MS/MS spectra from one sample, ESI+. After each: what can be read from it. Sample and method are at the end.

MsmsSpectrum(Spectrum="F1", Precursor=116.0705, Z="1+", mz_array=np.array([70.0654,71.0494,72.9373,74.0602,74.9377,75.0262,84.0444,90.9476,92.9481,93.0366,98.0597,99.0440,110.9586,116.0705]), intensity_array=np.array([100,10,2,3,35,4,38,2,32,26,2,5,10,30]), assignment=["C4H8N+ (CH2O2 lost)","C4H7O+ (CH3NO lost)","","","","","C4H6NO+ (CH4O lost)","","","","","C5H7O2+ (NH3 lost)","","C5H10NO2+ (precursor)"])
ID: Ion C5H10NO2+, likely [M+H]+ of C5H9NO2; structure open. tR 169 s.
Chance of each structure for C5H9NO2 [M+H]+: Proline, O=C(O)C1CCCN1, p=39%; other, p=61%

MsmsSpectrum(Spectrum="F2", Precursor=256.1289, Z="1+", mz_array=np.array([81.0448,83.0605,86.0601,97.0761,99.0918,109.0761,114.0549,124.0391,127.0501,127.0864,155.0815,256.1294]), intensity_array=np.array([2,13,7,8,3,4,34,5,12,7,100,29]), assignment=["","C4H7N2+","C4H8NO+","C5H9N2+","","","C5H8NO2+","C6H6NO2+","C5H7N2O2+","C6H11N2O+","C7H11N2O2+","C11H18N3O4+ (precursor)"])
ID: Ion formula C11H18N3O4+; adduct and structure open. Likely class: Carboxylic acids and derivatives. tR 131 s.

MsmsSpectrum(Spectrum="F3", Precursor=217.0819, Z="1+", mz_array=np.array([70.0654,72.0810,74.0602,90.0548,99.0916,102.0549,114.0550,130.0736,143.0815,145.0970,171.0763,189.0869,199.0710,217.0820]), intensity_array=np.array([5,4,2,2,2,100,3,3,26,4,8,62,2,11]), assignment=["C4H8N+","C4H10N+","","","","C4H8NO2+","","","C6H11N2O2+ (C2H2O3 lost)","","C7H11N2O3+ (CH2O2 lost)","C7H13N2O4+ (CO lost)","","C8H13N2O5+ (precursor)"])
ID: Ion C8H13N2O5+, likely [M+H]+ of C8H12N2O5; structure open. Likely class: Carboxylic acids and derivatives. tR 131 s.
Chance of each structure: 2-[4-(carboxymethyl)-3-oxopiperazin-1-yl]acetic acid, O=C(O)CN1CCN(CC(=O)O)C(=O)C1 as [M+H]+, p=19%; Ethylenediaminetriacetic acid, O=C(O)CNCCN(CC(=O)O)CC(=O)O as [M+H-H2O]+, p=13%; CC(C(=O)O)N1CC(C(=O)O)NCC1=O as [M+H]+ (in silico), p=3%; other, p=65%

MsmsSpectrum(Spectrum="F4", Precursor=289.0527, Z="1+", mz_array=np.array([87.9769,127.0369,146.9968,184.9433,185.0422,199.0448,203.0528,208.9438,226.9545,245.0630,289.0524]), intensity_array=np.array([2,1,1,1,2,1,4,2,5,8,100]), assignment=["","C4H8NaO3+","","","C6H10NaO5+","C5H11O8+ (C4H3NaO lost)","C6H12NaO6+ (C3H2O3 lost)","","","C8H14NaO7+ (CO2 lost)","C9H14NaO9+ (precursor)"])
ID: Ion C9H14NaO9+, likely [M+Na]+ of C9H14O9; structure open. tR 138 s.
Chance of each structure for C9H14O9 [M+Na]+: O=C(O)CC(=O)OCC1OC(O)C(O)C(O)C1O, p=24%; O=CC(O)C(O)C(O)C(O)COC(=O)CC(=O)O, p=5%; other, p=71%

MsmsSpectrum(Spectrum="F5", Precursor=176.0916, Z="1+", mz_array=np.array([70.0654,71.0494,84.0444,88.0757,95.0490,97.0284,98.0601,99.0440,116.0342,116.0706,117.0546,122.0194,125.0022,128.9505,130.0660,130.0863,134.0811,140.0705,141.0546,146.9615,158.0813,176.0918]), intensity_array=np.array([100,85,7,66,5,8,7,4,6,8,10,4,4,4,5,96,42,16,4,4,8,18]), assignment=["C4H8N+","C4H7O+","C4H6NO+ (C3H8O3 lost)","C4H10NO+ (C3H4O3 lost)","C6H7O+ (CH7NO3 lost)","C5H5O2+ (C2H9NO2 lost)","C5H8NO+ (C2H6O3 lost)","C5H7O2+ (C2H7NO2 lost)","C4H6NO3+ (C3H8O lost)","C5H10NO2+ (C2H4O2 lost)","C5H9O3+ (C2H5NO lost)","","","","","C6H12NO2+ (CH2O2 lost)","C5H12NO3+ (C2H2O lost)","C7H10NO2+ (2 H2O lost)","","","C7H12NO3+ (H2O lost)","C7H14NO4+ (precursor)"])
ID: Ion C7H14NO4+, likely [M+H]+ of C7H13NO4; structure open. tR 176 s.
Chance of each structure for C7H13NO4 [M+H]+: 5-acetamido-2-hydroxypentanoic acid, CC(=O)NCCCC(O)C(=O)O, p=11%; 2-acetamido-5-hydroxypentanoic acid, CC(=O)NC(CCCO)C(=O)O (in silico), p=7%; other, p=82%

MsmsSpectrum(Spectrum="F6", Precursor=136.1120, Z="1+", mz_array=np.array([91.0542,119.0352,136.1120]), intensity_array=np.array([100,2,12]), assignment=["C7H7+ (C2H7N lost)","","C9H14N+ (precursor)"])
ID: Ion formula C9H14N+; adduct and structure open. tR 187 s.

MsmsSpectrum(Spectrum="F7", Precursor=193.0342, Z="1+", mz_array=np.array([73.0286,83.0128,85.0284,101.0233,105.0335,111.0076,119.0339,121.0283,129.0182,147.0286,176.1069]), intensity_array=np.array([54,23,5,100,4,25,5,2,23,4,3]), assignment=["C3H5O2+","C4H3O2+","C4H5O2+","C4H5O3+ (C2H4O4 lost)","","C5H3O3+ (CH6O4 lost)","C4H7O4+ (C2H2O3 lost)","","C5H5O4+ (CH2O2 + H2O lost)","",""])
ID: Ion C6H9O7+, likely [M+H]+ of C6H8O7; structure open. tR 180 s.
Chance of each structure for C6H8O7 [M+H]+: Glucaro-1,4-lactone, O=C1OC(C(O)C(=O)O)C(O)C1O, p=30%; 3-hydroxypropane-1,1,3-tricarboxylic acid, O=C(O)C(O)CC(C(=O)O)C(=O)O, p=6%; Isocitric acid, O=C(O)CC(C(=O)O)C(O)C(=O)O, p=5%; galactaro-1,5-lactone, O=C1OC(C(=O)O)C(O)C(O)C1O, p=5%; other, p=54%

MsmsSpectrum(Spectrum="F8", Precursor=345.0793, Z="1+", mz_array=np.array([84.0808,112.1121,129.1387,139.0000,153.0157,153.0519,169.0480,187.0576,200.1644,211.0578,229.0684,327.0682,345.0792]), intensity_array=np.array([1,3,2,8,1,3,1,1,1,7,25,31,100]), assignment=["","","","C4H4NaO4+","","C6H10NaO3+","","","","C8H12NaO5+","C8H14NaO6+","C12H16NaO9+ (H2O lost)","C12H18NaO10+ (precursor)"])
ID: Ion C12H18NaO10+, likely [M+Na]+ of C12H18O10; structure open. tR 171 s.
Chance of each structure for C12H18O10 [M+Na]+: Lepidimoic acid, CC1OC(O)C(OC2OC(C(=O)O)=CC(O)C2O)C(O)C1O, p=37%; CC(O)C(O)C(O)C(C=O)OC1OC(C(=O)O)=CC(O)C1O, p=14%; CC(O)C1OC(O)C(OC2OC(C(=O)O)=CC(O)C2O)C1O, p=4%; other, p=45%

MsmsSpectrum(Spectrum="F9", Precursor=218.0659, Z="1+", mz_array=np.array([72.0446,84.0447,85.0287,94.0287,100.0393,102.0550,114.0185,114.0548,124.0393,128.0706,130.0498,138.0549,156.0655,170.0448,172.0605,184.9561,190.0710,194.9427,200.0553,200.1280,212.9516,218.0657]), intensity_array=np.array([30,6,5,19,12,5,4,5,8,13,45,8,100,12,84,7,43,10,17,30,4,75]), assignment=["C3H6NO+","C4H6NO+","C4H5O2+","C5H4NO+","C4H6NO2+","C4H8NO2+","C4H4NO3+","C5H8NO2+","C6H6NO2+ (C2H6O4 lost)","C6H10NO2+ (C2H2O4 lost)","C5H8NO3+ (C3H4O3 lost)","C7H8NO2+ (CH4O4 lost)","C7H10NO3+ (CH2O3 lost)","C7H8NO4+ (CH4O2 lost)","C7H10NO4+ (CH2O2 lost)","","C7H12NO5+ (CO lost)","","C8H10NO5+ (H2O lost)","","","C8H12NO6+ (precursor)"])
ID: Ion formula C8H12NO6+; adduct and structure open. tR 126 s.

MsmsSpectrum(Spectrum="F10", Precursor=186.0760, Z="1+", mz_array=np.array([70.0655,80.0497,81.0336,84.0445,85.0285,96.0444,97.0284,98.0600,109.0286,112.1120,114.0550,124.0393,126.0550,127.0391,127.0754,138.0549,140.0706,140.1072,144.0656,168.0656,168.1018,186.0761]), intensity_array=np.array([3,3,5,13,14,20,7,15,7,2,24,3,39,5,10,100,4,3,41,12,2,21]), assignment=["","","C5H5O+","C4H6NO+","C4H5O2+","C5H6NO+ (C3H6O3 lost)","C5H5O2+ (C3H7NO2 lost)","C5H8NO+ (C3H4O3 lost)","C6H5O2+ (C2H7NO2 lost)","","C5H8NO2+ (C3H4O2 lost)","","C6H8NO2+ (C2H4O2 lost)","C6H7O3+ (C2H5NO lost)","C7H11O2+ (CHNO2 lost)","C7H8NO2+ (CH4O2 lost)","C7H10NO2+ (CH2O2 lost)","","C6H10NO3+ (C2H2O lost)","C8H10NO3+ (H2O lost)","","C8H12NO4+ (precursor)"])
ID: Ion formula C8H12NO4+; adduct and structure open. tR 163 s.

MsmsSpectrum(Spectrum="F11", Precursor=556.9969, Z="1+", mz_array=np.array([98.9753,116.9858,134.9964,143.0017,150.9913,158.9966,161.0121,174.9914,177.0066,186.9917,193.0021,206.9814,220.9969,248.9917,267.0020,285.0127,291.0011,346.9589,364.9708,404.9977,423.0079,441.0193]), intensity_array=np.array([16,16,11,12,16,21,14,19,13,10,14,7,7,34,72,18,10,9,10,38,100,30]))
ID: Unassigned. tR 189 s.

MsmsSpectrum(Spectrum="F12", Precursor=246.1334, Z="1+", mz_array=np.array([84.0809,85.0284,86.0965,87.0315,88.0392,98.0964,99.0442,108.0445,114.0551,126.0548,128.1075,131.0577,132.1015,154.0496,164.1069,175.0174,182.1174,200.1281,210.1122,218.1386,228.1230,246.1332]), intensity_array=np.array([4,5,26,20,4,12,4,6,8,3,4,22,3,3,5,3,26,100,5,17,47,47]), assignment=["C5H10N+","C4H5O2+","C5H12N+","","C3H6NO2+","C6H12N+","C5H7O2+","C6H6NO+","C5H8NO2+","","C7H14NO+","","","","C10H14NO+ (CH6O4 lost)","","C10H16NO2+ (CH2O2 + H2O lost)","C10H18NO3+ (CH2O2 lost)","C11H16NO3+ (2 H2O lost)","C10H20NO4+ (CO lost)","C11H18NO4+ (H2O lost)","C11H20NO5+ (precursor)"])
ID: Ion formula C11H20NO5+; adduct and structure open. Likely class: Carboxylic acids and derivatives. tR 143 s.

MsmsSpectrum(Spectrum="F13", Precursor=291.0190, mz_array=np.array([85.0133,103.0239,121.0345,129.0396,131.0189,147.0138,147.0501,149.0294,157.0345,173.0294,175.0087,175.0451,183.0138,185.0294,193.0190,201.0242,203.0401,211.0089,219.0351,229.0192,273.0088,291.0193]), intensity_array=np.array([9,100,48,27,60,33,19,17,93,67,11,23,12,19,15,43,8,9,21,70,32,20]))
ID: Unassigned. tR 146 s.

MsmsSpectrum(Spectrum="F14", Precursor=194.1174, Z="1+", mz_array=np.array([93.0699,98.0600,107.0490,108.0555,121.0647,133.0509,135.0439,136.0618,148.0615,148.0754,149.0596,150.0776,152.0703,166.0719,166.0862,171.0254,176.0705,184.9561,189.0357,194.1176]), intensity_array=np.array([3,3,12,2,30,2,100,22,2,4,3,5,2,3,4,3,2,2,6,98]), assignment=["","","C7H7O+ (C4H9NO lost)","","C8H9O+ (C3H7NO lost)","","C8H7O2+ (C3H9N lost)","","","","","","","","","","","","","C11H16NO2+ (precursor)"])
ID: Ion formula C11H16NO2+; adduct and structure open. tR 132 s.

MsmsSpectrum(Spectrum="F15", Precursor=264.1437, Z="1+", mz_array=np.array([85.0286,86.0964,87.0315,88.0394,98.0964,108.0445,113.0232,114.0551,128.1071,131.0576,132.1020,143.0334,164.1071,182.1177,184.9563,200.1280,210.1128,218.1386,220.9564,228.1230,246.1334,264.1456]), intensity_array=np.array([5,24,9,2,10,5,4,8,6,14,4,2,5,25,4,100,4,24,4,48,66,3]), assignment=["C4H5O2+","C5H12N+","","C3H6NO2+","C6H12N+","","","C5H8NO2+","C7H14NO+","","C6H14NO2+","","C10H14NO+","C10H16NO2+ (CH6O4 lost)","","C10H18NO3+ (CH2O2 + H2O lost)","C11H16NO3+ (3 H2O lost)","C10H20NO4+ (CH2O2 lost)","","C11H18NO4+ (2 H2O lost)","C11H20NO5+ (H2O lost)","C11H22NO6+ (precursor)"])
ID: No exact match. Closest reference: a known compound, CC(C)CC(NC(C=O)C(O)C(O)C(O)CO)C(=O)O ([M+H]+ 294.1547), shifted by -30.0106 (-CH2O). So [M+H]+ of C11H21NO6. The link is tentative. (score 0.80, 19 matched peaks). tR 141 s.

MsmsSpectrum(Spectrum="F16", Precursor=209.1285, Z="1+", mz_array=np.array([72.0810,85.0285,89.1073,121.0284,192.1019,209.1284]), intensity_array=np.array([23,2,4,100,48,13]), assignment=["C4H10N+","","C4H13N2+","C7H5O2+ (C4H12N2 lost)","C11H14NO2+ (NH3 lost)","C11H17N2O2+ (precursor)"])
ID: Ion formula C11H17N2O2+; adduct and structure open. Likely class: Benzene and substituted derivatives. tR 185 s.

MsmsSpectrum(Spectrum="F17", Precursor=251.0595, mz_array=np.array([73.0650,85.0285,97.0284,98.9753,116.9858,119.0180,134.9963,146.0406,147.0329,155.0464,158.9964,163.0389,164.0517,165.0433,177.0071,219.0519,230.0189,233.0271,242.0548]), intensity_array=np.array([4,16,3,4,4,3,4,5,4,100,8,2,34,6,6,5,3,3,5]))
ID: Unknown. tR 186 s.

MsmsSpectrum(Spectrum="F18", Precursor=314.0909, Z="1+", mz_array=np.array([84.0810,97.0284,112.1121,129.1385,136.0618,143.0160,161.0264,164.0566,168.1382,178.0722,239.2123,296.0803,314.0907]), intensity_array=np.array([4,53,11,6,100,4,2,8,4,5,3,4,13]), assignment=["","C5H5O2+","","","C5H6N5+","C6H7O2S+","","C6H6N5O+","","C7H8N5O+","","","C11H16N5O4S+ (precursor)"])
ID: [M+H]+ of C11H15N5O4S. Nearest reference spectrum 5'-Deoxy-5'-(methylsulfinyl)adenosine, CS(=O)CC1OC(n2cnc3c(N)ncnc32)C(O)C1O; the fit is partial, so an isomer is as likely. Class: Nucleosides, nucleotides, and analogues > 5'-deoxyribonucleosides. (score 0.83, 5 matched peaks). tR 126 s.

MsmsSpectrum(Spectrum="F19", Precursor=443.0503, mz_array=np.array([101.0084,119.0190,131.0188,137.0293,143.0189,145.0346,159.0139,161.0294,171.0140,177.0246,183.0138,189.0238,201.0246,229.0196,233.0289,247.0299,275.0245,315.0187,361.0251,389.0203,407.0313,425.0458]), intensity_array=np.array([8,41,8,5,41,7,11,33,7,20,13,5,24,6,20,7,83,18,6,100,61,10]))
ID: No annotation. tR 183 s.

MsmsSpectrum(Spectrum="F20", Precursor=162.0760, Z="1+", mz_array=np.array([72.9374,74.0603,84.0445,85.0284,90.9477,98.0600,102.0550,103.0390,108.9583,116.0706,120.0655,125.9608,133.9660,135.0439,144.0656,151.9766,162.0763]), intensity_array=np.array([6,76,4,7,13,4,31,59,8,71,100,3,9,2,4,32,6]), assignment=["","C3H8NO+ (C3H4O3 lost)","","C4H5O2+ (C2H7NO2 lost)","","C5H8NO+ (CH2O2 + H2O lost)","C4H8NO2+ (C2H4O2 lost)","C4H7O3+ (C2H5NO lost)","","C5H10NO2+ (CH2O2 lost)","C4H10NO3+ (C2H2O lost)","","","","C6H10NO3+ (H2O lost)","","C6H12NO4+ (precursor)"])
ID: Ion C6H12NO4+, likely [M+H]+ of C6H11NO4; structure open. tR 142 s.

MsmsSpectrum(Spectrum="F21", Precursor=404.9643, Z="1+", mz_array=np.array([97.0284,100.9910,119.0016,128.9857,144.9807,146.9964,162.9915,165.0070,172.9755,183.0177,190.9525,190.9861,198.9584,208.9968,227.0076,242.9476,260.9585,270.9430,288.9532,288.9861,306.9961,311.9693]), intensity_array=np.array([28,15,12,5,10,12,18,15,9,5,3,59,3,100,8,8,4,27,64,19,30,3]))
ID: No annotation. tR 148 s.

MsmsSpectrum(Spectrum="F22", Precursor=128.0704, Z="1+", mz_array=np.array([80.0496,82.0369,82.0652,83.0493,84.0444,84.0807,86.0601,86.9928,100.0242,100.0471,100.0756,105.0032,105.9549,110.0237,110.0318,110.0600,111.0440,116.9723,118.0348,123.0137,123.9658,128.0705]), intensity_array=np.array([6,5,71,4,4,3,3,5,23,3,20,30,3,3,8,19,3,3,9,10,5,100]), assignment=["C5H6N+ (CH4O2 lost)","","C5H8N+ (CH2O2 lost)","C5H7O+ (CH3NO lost)","C4H6NO+ (C2H4O lost)","","","","","","C5H10NO+ (CO lost)","","","","","C6H8NO+ (H2O lost)","C6H7O2+ (NH3 lost)","","","","","C6H10NO2+ (precursor)"])
ID: Ion formula C6H10NO2+; adduct and structure open. tR 140 s.

MsmsSpectrum(Spectrum="F23", Precursor=263.1234, Z="1+", mz_array=np.array([84.0445,85.0286,88.0757,102.0549,130.0499,134.0811,140.0706,168.0656,200.0917,246.0970,263.1234]), intensity_array=np.array([63,2,80,83,15,100,5,2,14,9,11]), assignment=["C4H6NO+","","C4H10NO+","C4H8NO2+","C5H8NO3+","C5H12NO3+","","","C9H14NO4+ (CH5NO2 lost)","C10H16NO6+ (NH3 lost)","C10H19N2O6+ (precursor)"])
ID: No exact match. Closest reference: gamma-Glutamylleucine, CC(C)CC(NC(=O)CCC(N)C(=O)O)C(=O)O ([M+H]+ 261.1445), shifted by +1.9793 (+O -CH2). Likely C10H18N2O6, observed as [M+H]+. Treat the relationship as a lead only. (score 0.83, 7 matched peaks). tR 185 s.

MsmsSpectrum(Spectrum="F24", Precursor=204.0866, Z="1+", mz_array=np.array([81.0337,84.0445,85.0283,96.0444,97.0284,98.0600,99.0440,109.0284,112.1123,114.0548,126.0549,127.0387,129.1385,138.0549,144.0655,158.0797,168.0655,181.0101,186.0762,204.0860]), intensity_array=np.array([4,40,3,17,8,10,3,5,4,5,50,3,2,100,28,3,10,2,6,10]), assignment=["C5H5O+","C4H6NO+","","C5H6NO+","C5H5O2+","C5H8NO+","C5H7O2+","C6H5O2+ (C2H9NO3 lost)","","C5H8NO2+ (C3H6O3 lost)","C6H8NO2+ (C2H6O3 lost)","C6H7O3+ (C2H7NO2 lost)","","C7H8NO2+ (CH6O3 lost)","C6H10NO3+ (C2H4O2 lost)","","C8H10NO3+ (2 H2O lost)","","C8H12NO4+ (H2O lost)","C8H14NO5+ (precursor)"])
ID: Putatively N-acetylglucosamine (C8H15NO6, [M+H-H2O]+): CC(=O)NC1C(O)OC(CO)C(O)C1O Alternative with the same formula: N-Acetyl-D-Mannosamine (CC(O)=NC(C=O)C(O)C(O)C(O)CO). Belongs to Organooxygen compounds. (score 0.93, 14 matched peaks). tR 159 s.

MsmsSpectrum(Spectrum="F25", Precursor=228.0866, Z="1+", mz_array=np.array([80.0496,108.0443,110.0599,126.0549,136.0755,138.0550,138.0913,154.0499,164.0705,166.0864,180.0654,187.0027,192.0653,210.0761,228.0866]), intensity_array=np.array([22,4,7,10,4,12,11,100,11,2,12,3,2,17,40]), assignment=["C5H6N+","C6H6NO+","C6H8NO+","C6H8NO2+","","C7H8NO2+ (C3H6O3 lost)","C8H12NO+ (C2H2O4 lost)","C7H8NO3+ (C3H6O2 lost)","C9H10NO2+ (CH2O2 + H2O lost)","","C9H10NO3+ (CH4O2 lost)","","","C10H12NO4+ (H2O lost)","C10H14NO5+ (precursor)"])
ID: Ion formula C10H14NO5+; adduct and structure open. tR 130 s.

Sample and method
Sample origin: Solanum lycopersicum
Acquired on: Q Exactive
Sample: method: Scherzo column, positive ESI, Q Exactive; time: 48h; material: Seedling; extract: methanol-water (1:1)
Project: Tomato Endophyte Positive Mode
